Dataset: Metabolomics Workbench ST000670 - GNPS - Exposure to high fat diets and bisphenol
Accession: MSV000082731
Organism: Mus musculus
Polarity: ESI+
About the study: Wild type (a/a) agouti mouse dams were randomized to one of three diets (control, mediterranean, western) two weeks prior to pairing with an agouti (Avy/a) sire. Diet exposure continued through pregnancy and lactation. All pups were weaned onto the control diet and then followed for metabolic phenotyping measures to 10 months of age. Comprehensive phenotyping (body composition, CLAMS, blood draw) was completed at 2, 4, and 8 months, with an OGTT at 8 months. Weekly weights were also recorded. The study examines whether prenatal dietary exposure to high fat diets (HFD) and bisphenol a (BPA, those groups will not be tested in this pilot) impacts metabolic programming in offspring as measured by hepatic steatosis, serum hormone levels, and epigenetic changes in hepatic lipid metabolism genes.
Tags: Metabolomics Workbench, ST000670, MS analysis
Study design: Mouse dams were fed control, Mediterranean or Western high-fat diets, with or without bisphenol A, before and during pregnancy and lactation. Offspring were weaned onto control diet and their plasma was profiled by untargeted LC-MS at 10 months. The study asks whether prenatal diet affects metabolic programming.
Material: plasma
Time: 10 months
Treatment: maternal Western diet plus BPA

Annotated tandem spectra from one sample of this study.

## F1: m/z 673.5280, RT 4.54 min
124.9998  3% = C2H6O4P+
133.0651  1%
177.0886  14%
184.0722  71% = C5H15NO4P+
184.1319  1%
279.2555  1%
334.2399  3%
338.3428  4% = C22H44NO+
352.2496  6%
353.2520  1%
360.3228  19%
371.2133  7%
541.4713  7%
559.4738  13%
576.4022  1%
576.4714  11% = C32H67NO5P+ (loss of C5H7NO)
584.3481  2%
584.3755  3%
584.4130  1%
584.4498  17%
614.1833  6%
673.5280  100% = C37H74N2O6P+ (precursor)
Call: [M+H]+ of SM 32:2;O2, C37H73N2O6P (rule-based lipid annotation).

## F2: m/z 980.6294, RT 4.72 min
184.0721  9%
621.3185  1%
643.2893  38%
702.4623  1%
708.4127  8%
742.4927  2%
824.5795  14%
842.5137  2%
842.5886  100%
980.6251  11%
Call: Not annotated.

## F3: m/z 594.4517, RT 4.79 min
104.1080  2% = C5H14NO+
124.9995  1%
184.0730  16% = C5H15NO4P+
215.1441  1%
223.0514  5% = C11H12O3P+
241.0638  1%
271.2068  1% = C19H27O+
279.1146  3% = C15H20O3P+
297.1286  1%
335.1797  1%
397.0610  2%
397.3831  7% = C29H49+
411.3844  1% = C26H51O3+
453.1222  6%
509.1855  23%
565.2490  27%
569.2488  1%
576.4417  7% = C31H63NO6P+ (loss of H2O)
594.4500  100% = C31H65NO7P+ (precursor)
Call: Fragments are those of a lysophosphatidylcholine. Mass fits LPC 23:0, C31H64NO7P, as [M+H]+.

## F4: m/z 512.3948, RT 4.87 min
125.0599  21% = C7H9O2+
141.0556  7% = C7H9O3+
327.1984  8%
335.3328  15% = C23H43O+
363.3279  6% = C24H43O2+
371.3294  8% = C26H43O+
373.3462  9% = C26H45O+
375.3257  38% = C25H43O2+
379.3582  20% = C25H47O2+
389.3436  18% = C26H45O2+
391.3613  24%
399.3260  6% = C27H43O2+
407.3524  69% = C26H47O3+
409.3311  5% = C25H45O4+
417.3368  22% = C27H45O3+ (loss of C2H9NO3)
421.3706  20%
435.3488  97% = C27H47O4+ (loss of C2H7NO2)
449.3632  27% = C28H49O4+ (loss of CH5NO2)
453.3659  5%
459.3433  5%
495.3672  28% = C29H51O6+ (loss of NH3)
512.3975  100% = C29H54NO6+ (precursor)
Call: Likely formula C29H50O6 ([M+NH4]+, ion C29H54NO6+).

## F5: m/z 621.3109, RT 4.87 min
215.1432  1% = C15H19O+
223.0520  5% = C11H12O3P+
241.0630  1%
243.1745  1%
271.2060  3% = C19H27O+
279.1150  5%
297.1252  1%
335.1779  5%
377.0921  1%
397.0615  1% = C17H19O7P2+
433.1537  2% = C19H31O7P2+
453.1238  8% = C21H27O7P2+
509.1865  27% = C25H35O7P2+
565.2490  17% = C29H43O7P2+ (loss of C4H8)
619.3251  1%
621.3124  100% = C33H51O7P2+ (precursor)
Call: Likely formula C33H50O7P2 ([M+H]+, ion C33H51O7P2+).
Possible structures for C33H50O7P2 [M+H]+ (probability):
  CC(C)(C)c1ccc(OP2OCC3(CO2)COP(=O)(Oc2ccc(C(C)(C)C)cc2C(C)(C)C)OC3)c(C(C)(C)C)c1 0.30
  CC(C)(C)c1ccc(OP2(=O)OCC3(CO2)COP(=O)(c2ccc(C(C)(C)C)cc2C(C)(C)C)OC3)c(C(C)(C)C)c1 (in silico) 0.04
  other 0.66

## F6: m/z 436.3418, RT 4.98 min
57.0724  2%
71.0870  3%
113.1327  3%
121.0276  1%
149.0231  91% = C8H5O3+
167.0339  20% = C8H7O4+
191.0688  1%
261.1480  3%
275.1635  2%
279.1595  14% = C16H23O4+
391.2839  82% = C24H39O4+ (loss of C2H7N)
419.1621  2%
419.3161  9% = C26H43O4+ (loss of NH3)
436.3416  100% = C26H46NO4+ (precursor)
Call: Likely formula C26H42O4 ([M+NH4]+, ion C26H46NO4+).

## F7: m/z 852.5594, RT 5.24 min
184.0729  10%
391.2837  4%
509.1809  1%
571.3775  1%
575.5037  100% = C37H67O4+
608.4724  2%
615.4418  2%
621.3100  4%
630.4452  2%
739.4293  2%
758.5701  10%
780.5564  14%
798.5618  50%
835.5345  14% = C43H80O13P+ (loss of NH3)
852.5636  18% = C43H83NO13P+ (precursor)
Call: Fragments are those of a phosphatidylinositol. Mass fits PI 34:2, C43H79O13P, as [M+NH4]+.

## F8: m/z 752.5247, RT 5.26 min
124.9969  1%
132.1366  3%
184.0733  68% = C5H15NO4P+
616.1656  3%
666.3594  1%
683.5468  2%
699.5562  1%
701.5599  79%
705.4124  2%
705.5554  100%
707.3892  1%
752.5181  53% = C42H75NO8P+ (precursor)
Call: Fragments are those of a phosphatidylcholine. Mass fits PC 34:5, C42H74NO8P, as [M+H]+. Sum composition; the individual chains are not resolved.

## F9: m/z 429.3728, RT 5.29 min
127.0912  6%
137.0966  9% = C9H13O+
165.0904  87% = C10H13O2+
205.1206  15%
240.1449  4%
429.3723  100% = C29H49O2+ (precursor)
Call: Ion formula C29H49O2+; adduct and structure open.

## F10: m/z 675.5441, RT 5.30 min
124.9979  1%
184.0728  67% = C5H15NO4P+
429.3710  1%
499.1383  1%
499.1639  2%
506.3614  2%
524.2715  1%
524.3701  7%
557.1606  2%
572.1848  1%
615.1862  7%
616.1728  19%
616.4769  3%
617.1824  10%
617.2100  3%
634.1727  2%
634.1869  3%
634.4352  2%
634.4807  16%
634.5154  2%
673.3857  1%
675.5423  100% = C37H76N2O6P+ (precursor)
Call: Lipid: SM 32:1;O2 (C37H75N2O6P, [M+H]+). Sum composition; the individual chains are not resolved.

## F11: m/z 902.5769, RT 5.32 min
339.2891  5% = C21H39O3+
625.5188  100%
858.5766  2%
882.5886  9%
885.5482  17% = C47H82O13P+ (loss of NH3)
902.5742  19% = C47H85NO13P+ (precursor)
Call: Fragments are those of a phosphatidylinositol. Mass fits PI 38:5, C47H81O13P, as [M+NH4]+.

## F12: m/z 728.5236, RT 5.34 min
124.9984  1%
184.0723  37% = C5H15NO4P+
223.0627  5% = C14H9NO2+•
225.0452  1%
227.0274  1%
285.0107  1%
297.0797  5%
297.1038  1%
299.0616  13%
355.0710  10%
373.0826  3%
412.1113  1%
512.4684  8% = C31H62NO4+
545.4676  1%
595.1472  3%
612.1651  8%
669.4881  2% = C38H70O7P+ (loss of C2H5NO)
674.5616  1%
728.5231  100% = C40H75NO8P+ (precursor)
Call: Fragments are those of a phosphatidylcholine. Mass fits PC 32:3, C40H74NO8P, as [M+H]+. Only the total of carbons and double bonds is known.

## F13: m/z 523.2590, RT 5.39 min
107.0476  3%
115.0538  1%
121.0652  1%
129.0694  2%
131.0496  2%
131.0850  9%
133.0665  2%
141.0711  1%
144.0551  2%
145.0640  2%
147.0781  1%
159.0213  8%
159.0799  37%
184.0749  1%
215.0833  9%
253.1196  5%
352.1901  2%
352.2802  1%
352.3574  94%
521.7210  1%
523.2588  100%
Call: No confident match or formula.

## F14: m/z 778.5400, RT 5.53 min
184.0729  21% = C5H15NO4P+
371.0999  1%
373.0987  1%
754.5385  12%
776.0499  1%
778.5389  100% = C44H77NO8P+ (precursor)
Call: [M+H]+ of PC 36:6, C44H76NO8P (rule-based lipid annotation).

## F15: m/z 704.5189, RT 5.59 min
125.0022  1%
184.0735  65% = C5H15NO4P+
671.5522  2%
689.4097  2%
689.5605  100%
704.5220  22% = C38H75NO8P+ (precursor)
Call: Lipid: PC 30:1 (C38H74NO8P, [M+H]+).

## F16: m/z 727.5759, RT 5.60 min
125.0003  1%
184.0734  81% = C5H15NO4P+
185.0770  1%
186.0783  1%
616.1792  7%
668.4407  1%
689.5474  3%
689.5685  1%
701.5635  2%
704.5267  4%
709.5508  2%
719.4937  1%
719.5692  41%
720.5679  2%
721.5828  84%
725.2465  1%
727.5726  100% = C41H80N2O6P+ (precursor)
Call: Fragments are those of a sphingomyelin. Mass fits SM 36:3;O2, C41H79N2O6P, as [M+H]+.

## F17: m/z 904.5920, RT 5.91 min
341.3058  6% = C21H41O3+
627.5336  100% = C41H71O4+
887.5658  18% = C47H84O13P+ (loss of NH3)
904.5922  16% = C47H87NO13P+ (precursor)
Call: Likely formula C47H83O13P ([M+NH4]+, ion C47H87NO13P+).

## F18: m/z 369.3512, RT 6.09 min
69.0709  4% = C5H9+
81.0709  4% = C6H9+
95.0856  7% = C7H11+
105.0692  4% = C8H9+
123.1178  4% = C9H15+
133.1011  10% = C10H13+
135.1172  13% = C10H15+
147.1164  17% = C11H15+
149.1319  9% = C11H17+
161.1314  24% = C12H17+
163.1445  6%
175.1482  6% = C13H19+
189.1623  5%
193.1944  4% = C14H25+
203.1796  7% = C15H23+
215.1777  4%
219.2111  6% = C16H27+
229.1909  5%
233.2261  6% = C17H29+
245.2227  5%
247.2420  5% = C18H31+
369.3524  100% = C27H45+ (precursor)
Call: Ion formula C27H45+; adduct and structure open. Class: Steroids and steroid derivatives.

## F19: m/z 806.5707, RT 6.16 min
86.0976  2%
124.9997  4% = C2H6O4P+
184.0728  42% = C5H15NO4P+
184.8589  4%
184.9587  3%
185.0638  4%
185.1664  3%
186.9245  1%
478.3277  1%
496.3382  3% = C24H51NO7P+
550.3273  2% = C30H49NO6P+
623.5010  2%
803.9876  13%
806.5623  100% = C46H81NO8P+ (precursor)
Call: phosphatidylcholine; PC 38:6; C46H80NO8P; [M+H]+.

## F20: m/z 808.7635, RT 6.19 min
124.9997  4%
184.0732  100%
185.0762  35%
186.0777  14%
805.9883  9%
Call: Unknown.

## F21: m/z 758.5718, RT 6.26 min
86.0977  2%
124.9999  5% = C2H6O4P+
166.0622  1%
184.0732  43% = C5H15NO4P+
184.8504  2%
184.8622  3%
184.9590  4%
185.0640  5%
185.1672  4%
186.1259  1%
186.8245  1%
478.3281  1%
496.3395  5% = C24H51NO7P+
502.3284  2% = C26H49NO6P+
520.3405  1%
575.5017  2% = C37H67O4+
756.1458  12%
758.5655  100% = C42H81NO8P+ (precursor)
Call: phosphatidylcholine; PC 34:2; C42H80NO8P; [M+H]+.

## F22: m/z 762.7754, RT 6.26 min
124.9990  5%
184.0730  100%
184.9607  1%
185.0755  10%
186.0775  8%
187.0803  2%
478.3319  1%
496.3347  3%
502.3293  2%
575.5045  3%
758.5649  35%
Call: No annotation.

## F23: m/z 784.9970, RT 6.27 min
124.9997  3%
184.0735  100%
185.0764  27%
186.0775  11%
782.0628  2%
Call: No annotation.

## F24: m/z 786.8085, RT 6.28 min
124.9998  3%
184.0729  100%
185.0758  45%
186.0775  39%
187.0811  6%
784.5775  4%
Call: Unknown.

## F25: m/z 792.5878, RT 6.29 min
124.9977  1%
184.0730  40% = C5H15NO4P+
185.0757  3%
186.0768  2%
623.5023  3%
651.5236  1%
758.5673  17%
759.5748  12%
760.5773  2%
782.5690  9%
783.5718  15%
784.5743  14%
785.5820  5%
785.6263  1%
786.5823  25%
787.5036  1%
787.5870  35%
792.5898  100% = C46H83NO7P+ (precursor)
Call: ether phosphatidylcholine; PC O-38:6; C46H82NO7P; [M+H]+.
